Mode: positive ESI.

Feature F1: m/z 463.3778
165.091;100 = C10H13O2+, 90.977;15, 427.354;14, 205.122;12 = C13H17O2+, 69.070;12 = C5H9+, 64.011;6, 432.394;6, 71.086;6 = C5H11+,
73.021;6
Interpretation: Likely formula C29H50O4 ([M+H]+, ion C29H51O4+). Class: Prenol lipids. RT = 8.0 min.
Possible structures for C29H50O4 [M+H]+ (probability): Cc1c(C)c2c(c(C)c1O)CCC(C)(CCCC(C)CCCC(C)(O)CCCC(C)(C)O)O2 0.45; Cc1c(C)c2c(c(C)c1O)CCC(C)(CCCC(C)CC(O)CC(C)CCCC(C)(C)O)O2 0.07; CC1=C(C)C(=O)C(CCC(C)(O)CCCC(C)CCCC(C)CCCC(C)CO)=C(C)C1=O 0.04; not listed 0.44

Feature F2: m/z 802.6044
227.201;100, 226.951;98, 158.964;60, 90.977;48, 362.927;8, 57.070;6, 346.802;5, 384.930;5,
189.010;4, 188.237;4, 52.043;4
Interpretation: No confident match or formula. RT = 9.2 min

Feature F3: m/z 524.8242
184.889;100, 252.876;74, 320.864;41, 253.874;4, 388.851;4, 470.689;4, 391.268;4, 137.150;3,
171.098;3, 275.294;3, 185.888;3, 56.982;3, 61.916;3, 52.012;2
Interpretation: Not annotated. RT = 9.2 min

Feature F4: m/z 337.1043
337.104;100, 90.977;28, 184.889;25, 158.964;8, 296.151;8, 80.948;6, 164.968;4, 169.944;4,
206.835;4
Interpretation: No confident match or formula. RT = 8.2 min

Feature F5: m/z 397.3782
159.149;100 = C8H19N2O+, 86.096;75 = C5H12N+, 142.123;51 = C8H16NO+, 397.379;43 = C24H49N2O2+ (precursor), 341.352;16 = C21H45N2O+ (loss of C3H4O), 324.326;14 = C21H42NO+ (loss of C3H7NO), 86.060;6 = C4H8NO+, 69.070;3,
103.123;3, 160.153;2, 90.977;2, 243.012;2, 237.775;2, 100.905;2, 92.943;2, 57.070;2
Interpretation: Likely formula C24H48N2O2 ([M+H]+, ion C24H49N2O2+). RT = 7.6 min.
Possible structures for C24H48N2O2 [M+H]+ (probability): CCCCCCCCCCCCCCCC(=O)NCCCCCNC(=O)CC (in silico) 0.13; not listed 0.87

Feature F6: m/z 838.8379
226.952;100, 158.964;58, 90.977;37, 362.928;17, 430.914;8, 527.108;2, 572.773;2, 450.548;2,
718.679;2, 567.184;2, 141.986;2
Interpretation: Unknown. RT = 8.4 min

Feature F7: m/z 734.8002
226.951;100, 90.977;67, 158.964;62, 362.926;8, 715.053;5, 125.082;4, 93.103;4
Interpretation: No confident match or formula. RT = 9.1 min

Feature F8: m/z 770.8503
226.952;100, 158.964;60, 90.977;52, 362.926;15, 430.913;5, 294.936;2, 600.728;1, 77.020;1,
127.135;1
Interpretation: No annotation. RT = 8.6 min

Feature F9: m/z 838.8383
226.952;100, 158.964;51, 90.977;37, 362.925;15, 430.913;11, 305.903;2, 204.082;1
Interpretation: No confident match or formula. RT = 8.9 min

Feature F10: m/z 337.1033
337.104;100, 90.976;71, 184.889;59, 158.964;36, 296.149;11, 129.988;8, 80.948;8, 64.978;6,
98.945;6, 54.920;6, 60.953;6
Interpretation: Not annotated. RT = 9.1 min

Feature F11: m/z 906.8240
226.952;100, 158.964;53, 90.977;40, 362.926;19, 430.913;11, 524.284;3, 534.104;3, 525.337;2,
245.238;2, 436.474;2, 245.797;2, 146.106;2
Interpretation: Unknown. RT = 8.9 min

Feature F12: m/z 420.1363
295.092;100 = C19H13F2O+, 420.136;61 = C20H20F2N3O5+ (precursor), 127.035;59, 90.977;44, 80.948;42, 216.923;26, 158.964;25, 226.952;15,
177.091;8 = C11H13O2+, 296.095;7, 377.133;6, 137.059;5 = C8H9O2+, 128.039;4, 191.106;3, 337.183;2, 355.195;2,
138.063;1, 378.135;1
Interpretation: [M+H]+ of C20H19F2N3O5: Dolutegravir, CC1CCOC2Cn3cc(C(=O)NCc4ccc(F)cc4F)c(=O)c(O)c3C(=O)N12, or an isomer much like it. RT = 8.2 min.
Possible structures for C20H19F2N3O5 [M+H]+ (probability): Dolutegravir, CC1CCOC2Cn3cc(C(=O)NCc4ccc(F)cc4F)c(=O)c(O)c3C(=O)N12 0.43; COc1c2n(cc(C(=O)NCc3ccc(F)cc3F)c1=O)CC1OCC(C)N1C2=O 0.04; not listed 0.53

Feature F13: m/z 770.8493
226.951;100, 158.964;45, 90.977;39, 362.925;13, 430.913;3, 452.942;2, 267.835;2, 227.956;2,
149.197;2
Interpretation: Not annotated. RT = 8.1 min

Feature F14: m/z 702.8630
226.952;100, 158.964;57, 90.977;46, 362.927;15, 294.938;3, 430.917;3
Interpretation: No confident match or formula. RT = 9.3 min

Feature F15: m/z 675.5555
357.279;100 = C24H37O2+, 339.269;18 = C24H35O+, 135.117;16 = C10H15+, 283.263;14 = C18H35O2+, 161.132;12 = C12H17+, 265.253;11 = C18H33O+, 215.180;10 = C16H23+, 109.101;10 = C8H13+,
95.085;10 = C7H11+, 163.148;10 = C12H19+, 81.070;9 = C6H9+, 358.283;9, 261.184;9 = C17H25O2+, 247.169;9 = C16H23O2+, 321.257;9 = C24H33+, 121.101;8 = C9H13+,
149.133;8 = C11H17+, 311.273;8 = C23H35+
Interpretation: The ion is C42H75O6+. RT = 9.4 min

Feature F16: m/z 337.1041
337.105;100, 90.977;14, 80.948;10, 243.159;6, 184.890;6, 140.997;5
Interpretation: Unknown. RT = 8.0 min

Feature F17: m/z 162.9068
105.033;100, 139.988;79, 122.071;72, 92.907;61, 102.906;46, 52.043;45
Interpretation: Not annotated. RT = 8.6 min

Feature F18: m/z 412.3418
227.128;100 = C12H19O4+, 121.065;42 = C8H9O+, 165.091;34 = C10H13O2+, 57.070;24 = C4H9+, 89.060;19, 133.086;15, 228.130;8, 90.977;6,
80.948;5, 139.075;5 = C8H11O2+, 82.945;4, 283.190;4, 129.987;3, 93.070;3, 205.123;2, 122.068;1,
151.076;1, 301.141;1
Interpretation: Likely formula C24H42O4 ([M+NH4]+, ion C24H46NO4+). RT = 7.6 min.
Possible structures for C24H42O4 [M+NH4]+ (probability): 2-[2-(2-dodecoxyethoxy)ethoxy]ethoxybenzene, CCCCCCCCCCCCOCCOCCOCCOc1ccccc1 0.26; not listed 0.74

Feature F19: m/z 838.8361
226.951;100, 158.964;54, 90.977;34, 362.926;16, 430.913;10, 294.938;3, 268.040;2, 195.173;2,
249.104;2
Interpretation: Unknown. RT = 8.7 min

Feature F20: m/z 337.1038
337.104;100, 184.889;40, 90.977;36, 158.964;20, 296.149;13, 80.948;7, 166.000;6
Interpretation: No confident match or formula. RT = 8.5 min

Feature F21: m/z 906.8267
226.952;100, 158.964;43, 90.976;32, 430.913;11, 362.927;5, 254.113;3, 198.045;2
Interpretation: Unknown. RT = 8.5 min

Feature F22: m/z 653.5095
254.211;100 = C15H28NO2+, 454.316;12 = C25H44NO6+, 298.237;11 = C17H32NO3+, 342.192;7 = C17H28NO6+, 636.482;4, 524.356;2, 255.216;2, 398.821;2,
60.056;2, 362.868;2, 189.859;2, 75.060;2, 57.070;2, 75.056;2, 91.966;2, 57.899;2
Interpretation: Likely formula C37H65NO7 ([M+NH4]+, ion C37H69N2O7+). Class: Carboxylic acids and derivatives. RT = 9.0 min.
Possible structures for C37H65NO7 [M+NH4]+ (probability): CCCCCCCCCCCC(=O)N(C)CC(=O)OCCOCCOCCOCCOc1ccc(C(C)(C)CC(C)(C)C)cc1 (in silico) 0.18; not listed 0.82

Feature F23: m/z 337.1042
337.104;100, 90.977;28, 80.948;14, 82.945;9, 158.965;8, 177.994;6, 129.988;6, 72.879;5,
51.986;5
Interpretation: No annotation. RT = 7.7 min

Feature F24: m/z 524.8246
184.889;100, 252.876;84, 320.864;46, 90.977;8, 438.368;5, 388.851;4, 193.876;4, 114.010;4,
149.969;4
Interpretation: Not annotated. RT = 8.3 min

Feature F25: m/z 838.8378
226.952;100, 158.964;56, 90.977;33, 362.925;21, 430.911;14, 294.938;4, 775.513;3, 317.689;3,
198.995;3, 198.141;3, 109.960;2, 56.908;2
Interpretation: No confident match or formula. RT = 7.8 min

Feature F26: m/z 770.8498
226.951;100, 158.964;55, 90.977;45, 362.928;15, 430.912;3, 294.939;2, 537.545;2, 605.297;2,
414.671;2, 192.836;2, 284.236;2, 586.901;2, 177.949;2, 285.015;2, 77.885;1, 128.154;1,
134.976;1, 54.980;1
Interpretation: Unassigned. RT = 8.3 min

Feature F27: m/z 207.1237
165.113;100 = C8H13N4+ (loss of C2H2O), 124.087;34 = C6H10N3+ (loss of C4H5NO), 207.124;31 = C10H15N4O+ (precursor), 166.098;28 = C8H12N3O+ (loss of C2H3N), 80.948;27, 148.087;24 = C8H10N3+ (loss of C2H5NO), 83.060;17 = C4H7N2+, 149.060;12,
115.964;7, 149.071;5 = C8H9N2O+ (loss of C2H6N2), 190.096;4, 58.065;3, 54.080;2, 53.073;2
Interpretation: The ion is C10H15N4O+. RT = 9.3 min

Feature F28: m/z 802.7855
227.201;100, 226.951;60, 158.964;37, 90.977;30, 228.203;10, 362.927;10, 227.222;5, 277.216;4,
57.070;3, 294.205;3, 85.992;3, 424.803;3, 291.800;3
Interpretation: No confident match or formula. RT = 9.2 min

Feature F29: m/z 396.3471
86.096;100 = C5H12N+, 132.102;75 = C6H14NO2+, 90.055;17 = C3H8NO2+, 229.144;4, 120.008;4, 81.070;4, 104.970;4
Interpretation: Likely formula C24H45NO3 ([M+H]+, ion C24H46NO3+). RT = 8.2 min

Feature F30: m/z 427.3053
89.060;100, 121.065;89 = C8H9O+, 57.070;66 = C4H9+, 165.091;65 = C10H13O2+, 133.086;62, 315.180;49 = C16H27O6+, 233.190;24 = C16H25O+, 277.215;19 = C18H29O2+,
209.119;18, 147.080;15 = C10H11O+, 93.070;11 = C7H9+, 177.112;5, 90.976;4, 227.128;4, 184.890;4, 375.167;3,
271.154;3, 149.096;3
Interpretation: Likely formula C24H42O6 ([M+H]+, ion C24H43O6+). RT = 8.0 min.
Possible structures for C24H42O6 [M+H]+ (probability): CC(C)(C)CC(C)(C)c1ccc(OCCOCCOCCOCCOCCO)cc1 0.50; not listed 0.50

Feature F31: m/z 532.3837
89.060;100, 133.086;60, 57.070;49 = C4H9+, 121.065;39 = C8H9O+, 277.216;32 = C18H29O2+, 233.190;26 = C16H25O+, 165.091;25 = C10H13O2+, 403.234;20 = C20H35O8+,
177.113;13, 147.080;12 = C10H11O+, 515.358;11 = C28H51O8+ (loss of NH3), 87.044;10 = C4H7O2+, 209.117;9 = C12H17O3+, 321.241;4, 278.216;3, 90.976;3,
447.346;3, 173.095;3
Interpretation: The ion is C28H54NO8+. RT = 8.2 min

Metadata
Sample origin: Homo sapiens
MS platform: Q Exactive
Method: C18 RP UHPLC positive, Q Exactive
Material: stool
Treatment: stored in buffer
Project: Neurogerm Core buffer-stored samples.
Keywords: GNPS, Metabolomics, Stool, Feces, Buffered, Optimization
